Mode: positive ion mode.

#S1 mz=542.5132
55.055: 0.07 [C4H7+] | 57.070: 0.09 [C4H9+] | 60.045: 0.32 [C2H6NO+] | 67.054: 0.12 [C5H7+] | 69.070: 0.15 [C5H9+] | 70.065: 0.07 [C4H8N+] | 81.070: 0.24 [C6H9+] | 83.086: 0.13 [C6H11+] | 93.070: 0.04 [C7H9+] | 95.086: 0.21 [C7H11+] | 97.064: 0.05 [C6H9O+] | 97.101: 0.07 [C7H13+] | 109.101: 0.10 [C8H13+] | 123.116: 0.06 [C9H15+] | 237.221: 0.06 [C16H29O+] | 240.268: 0.06 [C16H34N+] | 252.268: 0.31 [C17H34N+] | 254.248: 0.13 [C16H32NO+] | 266.284: 0.11 [C18H36N+] | 270.279: 0.58 [C17H36NO+] | 284.295: 0.14 [C18H38NO+] | 288.290: 0.06 [C17H38NO2+] | 312.290: 0.09 [C19H38NO2+] | 365.129: 0.04 | 506.494: 0.24 [C33H64NO2+ (loss of 2 H2O)] | 524.502: 1.00 [C33H66NO3+ (loss of H2O)] | 542.514: 0.06 [precursor]
Annotation?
Ion C33H68NO4+, likely [M+H]+ of C33H67NO4; structure open. Likely class: Sphingolipids. tR 9.2 min.

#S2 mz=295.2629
55.055: 0.06 [C4H7+] | 67.055: 0.29 [C5H7+] | 69.070: 0.12 [C5H9+] | 79.054: 0.14 [C6H7+] | 81.070: 0.71 [C6H9+] | 83.085: 0.13 [C6H11+] | 89.123: 0.05 | 90.977: 0.17 | 93.070: 0.13 [C7H9+] | 95.086: 0.61 [C7H11+] | 97.101: 0.12 [C7H13+ (loss of C12H22O2)] | 101.090: 0.05 | 105.070: 0.06 [C8H9+ (loss of C11H26O2)] | 107.085: 0.17 [C8H11+ (loss of C11H24O2)] | 109.101: 0.34 [C8H13+ (loss of C11H22O2)] | 111.117: 0.06 [C8H15+ (loss of C11H20O2)] | 121.101: 0.48 | 123.117: 0.10 [C9H15+ (loss of C10H20O2)] | 135.117: 0.44 [C10H15+ (loss of C9H20O2)] | 147.116: 0.05 [C11H15+ (loss of C8H20O2)] | 149.132: 0.21 [C11H17+ (loss of C8H18O2)] | 158.964: 0.07 | 163.148: 0.17 [C12H19+ (loss of C7H16O2)] | 177.164: 0.08 [C13H21+ (loss of C6H14O2)] | 259.242: 1.00 [C19H31+ (loss of 2 H2O)] | 277.224: 0.09 | 277.252: 0.42 [C19H33O+ (loss of H2O)] | 295.264: 0.43 [precursor]
What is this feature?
Composition C19H35O2+; not identified further. tR 9.2 min.

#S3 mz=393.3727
55.055: 0.16 [C4H7+] | 57.070: 0.14 [C4H9+] | 67.055: 0.41 [C5H7+] | 69.070: 0.32 [C5H9+] | 71.086: 1.00 [C5H11+] | 79.054: 0.07 [C6H7+] | 81.070: 0.34 [C6H9+] | 83.086: 0.26 [C6H11+] | 85.101: 0.07 [C6H13+] | 91.054: 0.06 [C7H7+] | 93.070: 0.10 [C7H9+] | 95.085: 0.46 [C7H11+] | 97.101: 0.21 [C7H13+] | 99.080: 0.82 [C6H11O+] | 107.085: 0.12 [C8H11+] | 109.101: 0.28 [C8H13+] | 111.117: 0.09 [C8H15+] | 121.101: 0.22 | 123.117: 0.13 [C9H15+] | 127.112: 0.23 [C8H15O+] | 135.116: 0.15 [C10H15+] | 137.133: 0.11 [C10H17+] | 149.133: 0.09 [C11H17+] | 151.112: 0.19 [C10H15O+] | 153.128: 0.08 [C10H17O+] | 240.139: 0.06 | 375.362: 0.37 [C26H47O+ (loss of H2O)] | 393.372: 0.19 [precursor]
Annotation?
Composition C26H49O2+; not identified further. tR 9.2 min.

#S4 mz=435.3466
55.055: 0.12 [C4H7+] | 57.070: 0.43 [C4H9+] | 69.070: 0.32 [C5H9+] | 71.086: 0.43 [C5H11+] | 81.070: 0.14 [C6H9+] | 83.086: 0.27 [C6H11+] | 85.101: 0.24 [C6H13+] | 95.085: 0.12 [C7H11+] | 97.101: 0.26 [C7H13+] | 109.101: 0.11 [C8H13+] | 111.117: 0.13 [C8H15+] | 119.085: 0.09 [C9H11+] | 123.080: 0.08 [C8H11O+] | 125.060: 0.39 [C7H9O2+] | 137.096: 0.11 [C9H13O+] | 141.054: 0.11 [C7H9O3+] | 147.117: 0.09 [C11H15+] | 153.054: 1.00 [C8H9O3+] | 161.132: 0.08 [C12H17+] | 165.091: 0.16 [C10H13O2+] | 177.127: 0.08 [C12H17O+] | 179.106: 0.22 [C11H15O2+] | 193.123: 0.14 [C12H17O2+] | 207.138: 0.09 [C13H19O2+] | 221.117: 0.11 [C13H17O3+] | 221.154: 0.09 [C14H21O2+] | 225.112: 0.09 [C12H17O4+] | 263.164: 0.09 [C16H23O3+ (loss of C11H24O)]
Which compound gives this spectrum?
Composition C27H47O4+; not identified further. tR 9.3 min.

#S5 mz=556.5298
55.055: 0.09 [C4H7+] | 57.070: 0.11 [C4H9+] | 60.045: 0.47 [C2H6NO+] | 67.054: 0.21 [C5H7+] | 69.070: 0.20 [C5H9+] | 70.065: 0.15 [C4H8N+] | 71.086: 0.09 [C5H11+] | 81.070: 0.29 [C6H9+] | 83.086: 0.15 [C6H11+] | 85.101: 0.05 [C6H13+] | 95.086: 0.33 [C7H11+] | 95.091: 0.06 | 97.101: 0.20 [C7H13+] | 109.101: 0.17 [C8H13+] | 121.101: 0.05 | 123.117: 0.10 [C9H15+] | 186.141: 0.05 | 219.209: 0.06 | 254.248: 0.12 [C16H32NO+] | 254.284: 0.12 [C17H36N+] | 266.284: 0.54 [C18H36N+] | 284.263: 0.06 | 284.294: 0.83 [C18H38NO+] | 326.307: 0.13 | 520.511: 0.35 | 538.518: 1.00 [C34H68NO3+ (loss of H2O)] | 538.598: 0.08 | 556.531: 0.08 [precursor]
What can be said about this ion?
Composition C34H70NO4+; not identified further. tR 9.5 min.

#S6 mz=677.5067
61.957: 0.01 | 102.902: 0.01 | 110.021: 0.08 [C3H5NNaO2+] | 128.032: 0.43 [C3H7NNaO3+] | 151.172: 0.02 | 185.053: 0.03 [C5H10N2NaO4+] | 279.043: 0.01 | 300.184: 0.02 | 330.239: 0.02 [C19H33NNaO2+] | 348.251: 0.18 [C19H35NNaO3+] | 373.282: 0.03 [C21H38N2NaO2+] | 401.427: 0.02 | 417.271: 0.08 | 435.282: 0.36 [C22H40N2NaO5+] | 450.969: 0.01 | 572.469: 0.02 [C36H62NO4+ (loss of CH8NNaO3)] | 590.475: 0.23 [C34H65NNaO5+ (loss of C3H5NO2)] | 615.497: 0.01 | 659.495: 0.03 [C37H68N2NaO6+ (loss of H2O)] | 677.506: 1.00 [precursor]
Which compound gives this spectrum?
Ion C37H70N2NaO7+, likely [M+Na]+ of C37H70N2O7; structure open. tR 10.0 min.
Ranked candidates for C37H70N2O7 [M+Na]+: 44% CC(C)CCCCCCCCCCCC(=O)OC(CCCCCCCCCCCC(C)C)CC(=O)NCC(=O)NC(CO)C(=O)O | 16% NAGlySer 15:0/17:0, CCCCCCCCCCCCCCC(=O)OC(CCCCCCCC)CCCCCCCC(=O)NCC(=O)NC(CO)C(=O)O | 5% CCCC(C)CCCCCCCCCC(CC(=O)NCC(=O)NC(CO)C(=O)O)OC(=O)CCCCCCCCCCCC(C)C | 35% other

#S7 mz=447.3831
57.070: 0.03 | 71.086: 0.02 | 85.101: 0.03 | 91.869: 0.03 | 107.085: 0.07 [C8H11+] | 135.080: 0.31 [C9H11O+] | 163.075: 0.15 [C10H11O2+] | 163.111: 0.04 | 165.091: 1.00 [C10H13O2+] | 181.085: 0.08 [C10H13O3+] | 182.870: 0.03 | 193.138: 0.03 | 205.123: 0.04 [C13H17O2+] | 311.166: 0.04 | 312.042: 0.03 | 350.140: 0.03 | 429.372: 0.14 [C29H49O2+ (loss of H2O)] | 447.385: 0.07 [precursor]
What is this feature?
Composition C29H51O3+; not identified further. tR 10.1 min.

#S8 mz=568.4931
55.054: 0.07 [C4H7+] | 69.070: 0.13 [C5H9+] | 76.039: 1.00 [C2H6NO2+] | 77.907: 0.05 | 81.070: 0.21 [C6H9+] | 83.086: 0.17 [C6H11+] | 95.085: 0.18 [C7H11+] | 97.101: 0.13 [C7H13+] | 109.101: 0.08 [C8H13+] | 121.101: 0.17 | 135.117: 0.12 [C10H15+] | 233.227: 0.16 [C17H29+] | 251.236: 0.10 [C17H31O+] | 326.269: 0.61 [C19H36NO3+] | 328.270: 0.07 | 344.279: 0.25 [C19H38NO4+] | 370.339: 0.07
Identity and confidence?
Composition C34H66NO5+; not identified further. tR 10.3 min.

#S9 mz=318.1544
71.049: 0.11 [C4H7O+] | 82.065: 0.05 [C5H8N+] | 83.049: 0.06 [C5H7O+] | 84.044: 0.24 [C4H6NO+] | 89.023: 0.03 | 95.049: 0.05 [C6H7O+] | 100.076: 0.08 [C5H10NO+] | 110.060: 0.23 [C6H8NO+] | 111.044: 0.06 [C6H7O2+] | 113.060: 0.07 [C6H9O2+] | 113.989: 0.03 | 125.944: 0.03 | 126.055: 0.04 | 128.070: 1.00 [C6H10NO2+ (loss of C8H14O5)] | 152.070: 0.09 [C8H10NO2+ (loss of C6H14O5)] | 170.081: 0.07 [C8H12NO3+ (loss of C6H12O4)] | 188.092: 0.07 [C8H14NO4+ (loss of C6H10O3)] | 198.854: 0.03 | 222.113: 0.03 | 258.134: 0.41 [C12H20NO5+ (loss of C2H4O2)] | 300.144: 0.19 [C14H22NO6+ (loss of H2O)] | 302.817: 0.04 | 308.808: 0.06 | 314.818: 0.04 | 318.154: 0.19 [precursor]
Which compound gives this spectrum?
Composition C14H24NO7+; not identified further. tR 12.0 min.

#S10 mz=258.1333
71.049: 0.17 [C4H7O+ (loss of C8H13NO4)] | 82.065: 0.05 [C5H8N+ (loss of C7H12O5)] | 89.023: 0.05 [C3H5O3+ (loss of C9H15NO2)] | 100.076: 0.11 [C5H10NO+ (loss of C7H10O4)] | 110.060: 0.23 [C6H8NO+ (loss of C6H12O4)] | 111.044: 0.10 [C6H7O2+ (loss of C6H13NO3)] | 113.059: 0.05 [C6H9O2+ (loss of C6H11NO3)] | 128.070: 1.00 [C6H10NO2+ (loss of C6H10O3)] | 178.873: 0.04 | 206.887: 0.06 | 258.133: 0.37 [precursor]
What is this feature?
Ion formula probably C12H20NO5+. tR 12.0 min.

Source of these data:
Source given for the study: environmental samples
Instrument: Q Exactive
Method: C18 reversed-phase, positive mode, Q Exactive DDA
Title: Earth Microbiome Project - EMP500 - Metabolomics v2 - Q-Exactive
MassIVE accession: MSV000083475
